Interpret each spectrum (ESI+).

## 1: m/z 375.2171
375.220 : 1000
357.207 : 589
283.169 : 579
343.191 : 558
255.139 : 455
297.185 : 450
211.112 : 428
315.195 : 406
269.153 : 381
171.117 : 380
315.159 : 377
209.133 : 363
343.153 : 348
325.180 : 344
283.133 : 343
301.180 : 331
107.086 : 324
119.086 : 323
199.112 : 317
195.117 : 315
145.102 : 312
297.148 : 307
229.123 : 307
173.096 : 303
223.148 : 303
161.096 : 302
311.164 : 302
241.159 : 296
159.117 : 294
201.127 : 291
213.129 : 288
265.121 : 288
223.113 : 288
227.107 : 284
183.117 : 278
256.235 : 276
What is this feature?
Unknown. tR 9.9 min.

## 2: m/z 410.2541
361.201 : 1000 [C21H29O5+ (CH7NO lost)]
247.133 : 285 [C15H19O3+]
235.169 : 256 [C15H23O2+]
229.122 : 251
159.117 : 196 [C12H15+]
273.185 : 167 [C18H25O2+]
201.128 : 164 [C14H17O+]
121.101 : 134 [C9H13+]
161.133 : 118 [C12H17+]
343.190 : 117 [C21H27O4+ (CH9NO2 lost)]
375.218 : 104 [C22H31O5+ (H2O + NH3 lost)]
301.178 : 84 [C19H25O3+]
205.122 : 80 [C13H17O2+]
187.112 : 77 [C13H15O+]
213.164 : 68 [C16H21+]
199.148 : 61 [C15H19+]
203.143 : 57 [C14H19O+]
241.159 : 52
269.154 : 50
133.101 : 46 [C10H13+]
315.195 : 45 [C20H27O3+ (C2H9NO3 lost)]
145.101 : 42 [C11H13+]
283.169 : 41 [C19H23O2+]
287.164 : 38
219.139 : 36
157.101 : 32
183.117 : 32
115.075 : 32
261.148 : 32
311.163 : 30
227.143 : 29
329.174 : 28
319.191 : 28
83.049 : 27
245.153 : 26
303.158 : 25
What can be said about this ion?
C22H36NO6+; most likely C22H32O6 as [M+NH4]+. No structure assigned. (p = 1.00). tR 10.0 min.

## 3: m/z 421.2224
421.224 : 1000 [C23H33O7+ precursor]
311.164 : 400 [C20H23O3+]
269.155 : 348 [C18H21O2+]
81.070 : 331 [C6H9+]
329.175 : 317 [C20H25O4+ (C3H8O3 lost)]
107.086 : 311 [C8H11+]
95.086 : 311 [C7H11+]
389.195 : 307 [C22H29O6+ (CH4O lost)]
157.101 : 281 [C12H13+]
171.117 : 278 [C13H15+]
121.101 : 269 [C9H13+]
131.085 : 260 [C10H11+]
283.169 : 259 [C19H23O2+]
145.101 : 254 [C11H13+]
297.148 : 246
159.117 : 245 [C12H15+]
251.142 : 245
133.101 : 240 [C10H13+]
343.188 : 233
109.101 : 232 [C8H13+]
135.081 : 224 [C9H11O+]
227.107 : 221 [C15H15O2+]
109.065 : 219 [C7H9O+]
165.091 : 219 [C10H13O2+]
173.096 : 219 [C12H13O+]
255.138 : 217 [C17H19O2+]
119.085 : 215 [C9H11+]
175.112 : 214 [C12H15O+]
209.132 : 209 [C16H17+]
371.184 : 204 [C22H27O5+ (CH6O2 lost)]
339.159 : 198 [C21H23O4+ (C2H10O3 lost)]
93.070 : 198 [C7H9+]
123.080 : 195 [C8H11O+]
213.127 : 193 [C15H17O+]
315.158 : 192 [C19H23O4+]
357.169 : 191 [C21H25O5+ (C2H8O2 lost)]
What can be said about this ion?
The ion is C23H33O7+. (p = 0.99). tR 10.0 min.

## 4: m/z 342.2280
279.195 : 1000 [C17H27O3+ (CH5NO2 lost)]
275.164 : 905 [C17H23O3+ (CH9NO2 lost)]
293.174 : 563 [C17H25O4+ (CH7NO lost)]
325.202 : 426 [C18H29O5+ (NH3 lost)]
149.096 : 354 [C10H13O+]
229.159 : 350 [C16H21O+]
247.169 : 325 [C16H23O2+ (C2H9NO3 lost)]
115.039 : 308 [C5H7O3+]
265.180 : 301 [C16H25O3+ (C2H7NO2 lost)]
191.107 : 230
311.184 : 220 [C17H27O5+ (CH5N lost)]
257.155 : 173 [C17H21O2+ (CH11NO3 lost)]
201.164 : 138 [C15H21+]
165.091 : 136 [C10H13O2+]
215.144 : 127 [C15H19O+]
209.117 : 119 [C12H17O3+]
107.085 : 114 [C8H11+]
159.117 : 62 [C12H15+]
133.101 : 60 [C10H13+]
121.101 : 57 [C9H13+]
81.070 : 56 [C6H9+]
93.070 : 54 [C7H9+]
219.101 : 52
237.112 : 52
147.117 : 50 [C11H15+]
109.065 : 50 [C7H9O+]
145.101 : 49 [C11H13+]
233.153 : 48 [C15H21O2+]
293.143 : 47
175.112 : 46 [C12H15O+]
109.101 : 45 [C8H13+]
233.117 : 45
187.148 : 44 [C14H19+]
310.236 : 43
135.117 : 42 [C10H15+]
173.132 : 41 [C13H17+]
What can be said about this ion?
C18H32NO5+; most likely C18H28O5 as [M+NH4]+. No structure assigned. (p = 0.97). tR 10.0 min.

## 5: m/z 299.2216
267.195 : 1000 [C16H27O3+ (CH4O lost)]
249.185 : 583 [C16H25O2+ (CH6O2 lost)]
137.096 : 205 [C9H13O+]
85.065 : 112 [C5H9O+]
123.080 : 94 [C8H11O+]
95.086 : 83 [C7H11+]
81.070 : 66 [C6H9+]
281.212 : 60 [C17H29O3+ (H2O lost)]
141.091 : 51 [C8H13O2+]
121.101 : 48 [C9H13+]
93.070 : 40
147.117 : 38
165.091 : 37
107.085 : 35
149.096 : 31
125.096 : 31
231.175 : 29
119.086 : 28
79.054 : 28
165.128 : 27
109.101 : 27
133.101 : 26
95.049 : 25
151.112 : 24
105.070 : 24
91.054 : 22
171.116 : 22
What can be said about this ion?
C17H31O4+; most likely C17H30O4 as [M+H]+. No structure assigned. (p = 0.96). tR 10.2 min.

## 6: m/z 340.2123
323.185 : 1000 [C18H27O5+ (NH3 lost)]
295.190 : 889 [C17H27O4+ (CH3NO lost)]
235.097 : 446
267.123 : 344 [C14H19O5+ (C4H11N lost)]
239.128 : 335 [C13H19O4+]
245.154 : 222 [C16H21O2+ (C2H9NO3 lost)]
207.101 : 192 [C12H15O3+]
189.091 : 176
291.160 : 153 [C17H23O4+ (CH7NO lost)]
263.164 : 120 [C16H23O3+ (C2H7NO2 lost)]
217.086 : 98
165.091 : 97 [C10H13O2+]
139.076 : 94 [C8H11O2+]
179.034 : 83 [C9H7O4+]
249.111 : 78
231.138 : 76 [C15H19O2+]
193.086 : 75 [C11H13O3+]
179.107 : 73 [C11H15O2+]
305.174 : 69 [C18H25O4+ (H2O + NH3 lost)]
299.295 : 68
137.096 : 60 [C9H13O+]
111.080 : 55 [C7H11O+]
273.148 : 52 [C17H21O3+ (CH9NO2 lost)]
183.101 : 42 [C10H15O3+]
83.086 : 41 [C6H11+]
147.080 : 41 [C10H11O+]
183.065 : 38
249.149 : 38
273.185 : 38
133.101 : 37
95.085 : 35
119.085 : 34
305.210 : 32
123.080 : 31
175.075 : 30
97.065 : 28
Identity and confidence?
C18H30NO5+; most likely C18H26O5 as [M+NH4]+. No structure assigned. (p = 0.86). tR 10.2 min.

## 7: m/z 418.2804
337.201 : 1000 [C19H29O5+ (C2H11NO2 lost)]
305.174 : 741 [C18H25O4+]
259.169 : 441
277.180 : 331
287.163 : 261 [C18H23O3+]
369.225 : 216
355.214 : 214
291.197 : 205 [C18H27O3+]
309.210 : 183
137.096 : 142 [C9H13O+]
383.222 : 142
139.076 : 140 [C8H11O2+]
189.112 : 138 [C9H17O4+]
121.101 : 133 [C9H13+]
95.086 : 132 [C7H11+]
133.101 : 120 [C10H13+]
341.233 : 100 [C19H33O5+ (C2H7NO2 lost)]
107.086 : 95 [C8H11+]
241.159 : 94
125.060 : 92 [C7H9O2+]
161.096 : 92 [C11H13O+]
111.080 : 92 [C7H11O+]
109.101 : 91 [C8H13+]
93.070 : 85 [C7H9+]
165.091 : 85 [C10H13O2+]
149.096 : 84 [C10H13O+]
159.117 : 81 [C12H15+]
135.117 : 81 [C10H15+]
125.096 : 78 [C8H13O+]
231.174 : 75
356.351 : 74
185.132 : 72 [C14H17+]
119.086 : 72 [C9H11+]
85.065 : 72 [C5H9O+]
81.070 : 71 [C6H9+]
319.190 : 70 [C19H27O4+ (C2H13NO3 lost)]
Annotation?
C21H40NO7+; most likely C21H36O7 as [M+NH4]+. No structure assigned. (p = 0.97). tR 10.2 min.

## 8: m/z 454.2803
107.086 : 1000 [C8H11+]
167.107 : 562 [C10H15O2+]
133.101 : 464 [C10H13+]
119.085 : 460 [C9H11+]
121.101 : 405 [C9H13+]
405.231 : 396
137.096 : 338 [C9H13O+]
387.220 : 306
149.096 : 286 [C10H13O+]
145.101 : 277 [C11H13+]
153.091 : 272 [C9H13O2+]
93.070 : 261 [C7H9+]
135.081 : 251 [C9H11O+]
95.086 : 236 [C7H11+]
303.194 : 235 [C19H27O3+]
161.096 : 234 [C11H13O+]
147.117 : 232 [C11H15+]
363.216 : 232 [C21H31O5+ (C3H9NO2 lost)]
355.190 : 219 [C22H27O4+ (C2H13NO3 lost)]
131.085 : 212 [C10H11+]
109.101 : 208 [C8H13+]
205.122 : 207 [C13H17O2+]
105.070 : 204 [C8H9+]
271.169 : 203
81.070 : 202 [C6H9+]
345.207 : 201 [C21H29O4+]
177.091 : 200 [C11H13O2+]
331.190 : 189
159.117 : 188 [C12H15+]
91.054 : 187 [C7H7+]
123.080 : 184 [C8H11O+]
157.102 : 183 [C12H13+]
193.123 : 183 [C12H17O2+]
327.195 : 182 [C21H27O3+]
191.106 : 180 [C12H15O2+]
173.096 : 179 [C12H13O+]
Annotation?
C24H40NO7+; most likely C24H36O7 as [M+NH4]+. No structure assigned. (p = 0.98). tR 10.2 min.

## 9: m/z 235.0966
207.102 : 1000 [C12H15O3+ (CO lost)]
235.095 : 224 [C13H15O4+ precursor]
179.107 : 201 [C11H15O2+ (C2O2 lost)]
161.096 : 112 [C11H13O+ (C2H2O3 lost)]
133.101 : 101 [C10H13+]
189.091 : 101 [C12H13O2+ (CH2O2 lost)]
119.086 : 77 [C9H11+]
109.065 : 71
177.091 : 69
175.148 : 68
93.070 : 68 [C7H9+]
143.034 : 63
153.091 : 59 [C9H13O2+ (C4H2O2 lost)]
147.080 : 59 [C10H11O+ (C3H4O3 lost)]
81.070 : 57 [C6H9+]
217.160 : 55
203.107 : 52
161.132 : 51
125.023 : 51
147.117 : 47 [C11H15+ (C2O4 lost)]
107.086 : 46 [C8H11+]
157.102 : 45 [C12H13+ (CH2O4 lost)]
175.076 : 45
189.164 : 43
121.101 : 43 [C9H13+]
151.076 : 42
105.070 : 27 [C8H9+]
175.112 : 27
165.091 : 26 [C10H13O2+ (C3H2O2 lost)]
135.081 : 26 [C9H11O+]
159.117 : 25
176.082 : 25
137.096 : 25 [C9H13O+ (C4H2O3 lost)]
111.080 : 24 [C7H11O+]
135.117 : 23 [C10H15+ (C3O4 lost)]
151.112 : 22 [C10H15O+ (C3O3 lost)]
What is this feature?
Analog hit: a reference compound | CC1=C2C3OC(=O)C(C)(O)C3CCC2(C)CCC1=O | [M+H]+ | delta -30.0470 | -C2H6. Formula C13H14O4, [M+H]+. The scaffold is a hypothesis. Co-elutes with scan 6, which gives this ion as a fragment: possibly formed in the source. tR 10.3 min.

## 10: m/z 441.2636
441.269 : 1000
107.085 : 646 [C8H11+]
159.117 : 510 [C12H15+]
109.065 : 494 [C7H9O+]
157.102 : 447 [C12H13+]
109.101 : 438 [C8H13+]
145.101 : 435 [C11H13+]
81.070 : 402 [C6H9+]
133.101 : 394 [C10H13+]
95.086 : 382 [C7H11+]
147.117 : 378 [C11H15+]
423.251 : 376 [C27H35O4+ (H2O lost)]
121.101 : 371 [C9H13+]
409.198 : 370
367.227 : 366 [C24H31O3+ (C3H6O2 lost)]
183.117 : 359 [C14H15+]
215.107 : 356 [C14H15O2+]
185.133 : 332 [C14H17+]
123.081 : 325 [C8H11O+]
137.097 : 319 [C9H13O+]
143.086 : 314 [C11H11+]
281.155 : 298 [C19H21O2+]
173.096 : 209 [C12H13O+]
123.117 : 207 [C9H15+]
93.070 : 206 [C7H9+]
199.112 : 199 [C14H15O+]
171.117 : 198 [C13H15+]
187.112 : 197 [C13H15O+]
135.117 : 188 [C10H15+]
211.112 : 186 [C15H15O+]
161.133 : 183 [C12H17+]
163.112 : 183 [C11H15O+]
161.096 : 181 [C11H13O+]
201.128 : 180 [C14H17O+]
99.044 : 180 [C5H7O2+]
119.086 : 178 [C9H11+]
Annotation?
Best ion formula, uncertain: C27H37O5+. (p = 0.87). tR 10.3 min.

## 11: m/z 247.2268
89.060 : 1000
107.070 : 697 [C4H11O3+]
85.101 : 427 [C6H13+]
124.087 : 163
173.133 : 73
145.101 : 60
191.107 : 46
187.148 : 46
187.112 : 41
131.086 : 37
215.144 : 22
229.159 : 22
159.117 : 22
Which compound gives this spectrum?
C14H31O3+; most likely C14H30O3 as [M+H]+. No structure assigned. (p = 0.98). tR 10.4 min.
Possible structures for C14H30O3 [M+H]+ (probability): 2-(2-decoxyethoxy)ethanol, CCCCCCCCCCOCCOCCO: 37%; other: 63%

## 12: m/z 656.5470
656.546 : 1000 [C38H74NO7+ precursor]
236.149 : 474 [C10H22NO5+]
446.347 : 365 [C24H48NO6+]
428.337 : 226 [C24H46NO5+]
144.102 : 114 [C7H14NO2+]
100.112 : 31 [C6H14N+]
95.086 : 30 [C7H11+]
162.113 : 15
97.065 : 11
89.060 : 10
145.100 : 10
What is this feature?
Level 3: DGTS 28:0 | C38H73NO7 | [M+H]+. Only the total of carbons and double bonds is known. tR 10.4 min.

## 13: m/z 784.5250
285.242 : 1000 [C17H33O3+]
313.273 : 956 [C19H37O3+]
523.471 : 802 [C33H63O4+]
95.086 : 280 [C7H11+]
81.070 : 185 [C6H9+]
109.101 : 185 [C8H13+]
239.237 : 142 [C16H31O+]
123.117 : 117 [C9H15+]
85.101 : 113 [C6H13+]
211.205 : 109 [C14H27O+]
511.256 : 97 [C23H43O10S+]
83.086 : 85 [C6H11+]
97.101 : 70 [C7H13+]
111.117 : 48 [C8H15+]
229.216 : 46 [C14H29O2+]
191.001 : 44 [C6H7O5S+]
109.029 : 44 [C6H5O2+]
111.044 : 37
539.288 : 36
137.133 : 33
184.074 : 30
257.250 : 22
275.123 : 21
127.039 : 21
Best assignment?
Lipid: SQDG 14:0_16:0 (C39H74O12S, [M+NH4]+). Branching and the place of the chain on the backbone are not determined. tR 10.4 min.

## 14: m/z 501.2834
501.286 : 1000 [C29H41O7+ precursor]
119.085 : 139 [C9H11+]
109.101 : 128 [C8H13+]
107.085 : 124 [C8H11+]
133.101 : 117 [C10H13+]
157.102 : 114 [C12H13+]
95.085 : 112 [C7H11+]
81.070 : 67 [C6H9+]
135.080 : 64 [C9H11O+]
147.116 : 64 [C11H15+]
109.065 : 58 [C7H9O+]
93.070 : 58 [C7H9+]
175.112 : 56 [C12H15O+]
159.117 : 53 [C12H15+]
187.112 : 53 [C13H15O+]
183.117 : 52 [C14H15+]
171.116 : 51 [C13H15+]
145.101 : 49 [C11H13+]
123.081 : 47 [C8H11O+]
169.102 : 47 [C13H13+]
149.097 : 46 [C10H13O+]
163.112 : 46 [C11H15O+]
185.096 : 46 [C13H13O+]
121.101 : 46 [C9H13+]
457.255 : 43
97.064 : 43 [C6H9O+]
83.085 : 41 [C6H11+]
239.144 : 41 [C17H19O+]
209.133 : 41 [C16H17+]
137.096 : 41 [C9H13O+]
85.065 : 40 [C5H9O+]
225.165 : 40 [C17H21+]
335.202 : 40 [C23H27O2+]
265.160 : 39 [C19H21O+]
105.070 : 38 [C8H9+]
135.117 : 37 [C10H15+]
Best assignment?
Level 4: C29H40O7 | [M+H]+. tR 10.5 min.

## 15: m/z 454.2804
405.228 : 1000 [C23H33O6+ (CH7NO lost)]
107.086 : 289 [C8H11+]
89.060 : 271
119.086 : 256 [C9H11+]
85.101 : 254 [C6H13+]
387.217 : 250 [C23H31O5+ (CH9NO2 lost)]
95.086 : 248 [C7H11+]
153.091 : 247 [C9H13O2+]
135.080 : 227 [C9H11O+]
93.070 : 217 [C7H9+]
109.101 : 215 [C8H13+]
133.101 : 205 [C10H13+]
121.101 : 202 [C9H13+]
161.096 : 187 [C11H13O+]
133.086 : 179
175.112 : 173 [C12H15O+]
447.342 : 173
137.097 : 171 [C9H13O+]
81.070 : 168 [C6H9+]
203.107 : 93 [C13H15O2+]
309.185 : 92 [C21H25O2+]
135.117 : 88 [C10H15+]
313.180 : 87
149.096 : 86 [C10H13O+]
177.091 : 84 [C11H13O2+]
327.194 : 83
219.138 : 82 [C14H19O2+]
105.070 : 80 [C8H9+]
181.122 : 75 [C11H17O2+]
147.117 : 75 [C11H15+]
140.119 : 71
185.132 : 71 [C14H17+]
127.075 : 71 [C7H11O2+]
291.195 : 70 [C18H27O3+]
363.217 : 70 [C21H31O5+ (C3H9NO2 lost)]
91.054 : 69 [C7H7+]
Annotation?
C24H40NO7+; most likely C24H36O7 as [M+NH4]+. No structure assigned. (p = 0.95). tR 10.6 min.

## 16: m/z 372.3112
283.263 : 1000 [C18H35O2+ (C3H7NO2 lost)]
295.228 : 316 [C18H31O3+ (C3H11NO lost)]
81.070 : 183 [C6H9+]
277.215 : 171 [C18H29O2+ (C3H13NO2 lost)]
133.101 : 134 [C10H13+]
109.102 : 118 [C8H13+]
295.172 : 116
291.195 : 86
119.086 : 82 [C9H11+]
116.071 : 77 [C5H10NO2+]
95.086 : 70 [C7H11+]
107.085 : 65 [C8H11+]
102.055 : 57 [C4H8NO2+]
340.196 : 55
309.242 : 54 [C19H33O3+ (C2H9NO lost)]
123.117 : 48 [C9H15+]
154.122 : 44
323.162 : 43
337.217 : 43
221.134 : 43
281.154 : 40
101.059 : 36
97.065 : 35
296.349 : 34
123.080 : 34
112.076 : 33
145.102 : 32
119.053 : 32
Identity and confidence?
The ion is C21H42NO4+. (p = 0.94). tR 10.6 min.

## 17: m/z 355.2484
291.196 : 1000 [C18H27O3+ (C2H8O2 lost)]
263.201 : 692 [C17H27O2+ (C3H8O3 lost)]
323.225 : 483
278.219 : 394
195.138 : 217 [C12H19O2+]
340.147 : 175
95.086 : 173 [C7H11+]
181.122 : 172 [C11H17O2+]
179.107 : 143 [C11H15O2+]
324.326 : 129
109.101 : 123 [C8H13+]
273.185 : 122 [C18H25O2+ (C2H10O3 lost)]
81.070 : 114 [C6H9+]
93.070 : 110 [C7H9+]
119.086 : 110 [C9H11+]
113.096 : 107 [C7H13O+]
245.190 : 98 [C17H25O+]
121.101 : 95 [C9H13+]
337.213 : 92
137.096 : 85 [C9H13O+]
85.101 : 83 [C6H13+]
155.106 : 83 [C9H15O2+]
133.101 : 81 [C10H13+]
107.086 : 81 [C8H11+]
211.133 : 79 [C12H19O3+]
161.096 : 76 [C11H13O+]
151.112 : 72 [C10H15O+]
277.216 : 72 [C18H29O2+ (C2H6O3 lost)]
91.054 : 70 [C7H7+]
135.117 : 66 [C10H15+]
83.086 : 66 [C6H11+]
105.070 : 64 [C8H9+]
207.101 : 61
250.223 : 60
310.245 : 60
127.112 : 57 [C8H15O+]
Identity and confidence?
C20H35O5+; most likely C20H34O5 as [M+H]+. No structure assigned. (p = 0.91). tR 10.8 min.

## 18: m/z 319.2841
89.060 : 1000
85.101 : 426 [C6H13+]
151.096 : 259 [C6H15O4+]
133.086 : 182
117.091 : 55 [C6H13O2+]
107.070 : 52 [C4H11O3+]
97.101 : 31
83.086 : 29
99.117 : 26
179.128 : 21
Annotation?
The ion is C18H39O4+. Class: Organooxygen compounds. (p = 1.00). tR 10.9 min.

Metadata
Source given for the study: environmental samples
MS platform: Q Exactive
Preparation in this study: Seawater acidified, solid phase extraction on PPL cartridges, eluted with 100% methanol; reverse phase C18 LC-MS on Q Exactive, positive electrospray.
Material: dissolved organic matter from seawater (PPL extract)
Extract: solid phase extraction (PPL), methanol
Method: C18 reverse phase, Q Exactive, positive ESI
Title: Lab ETNP 2017 and 2018
Tags: DOM, marine metabolomes
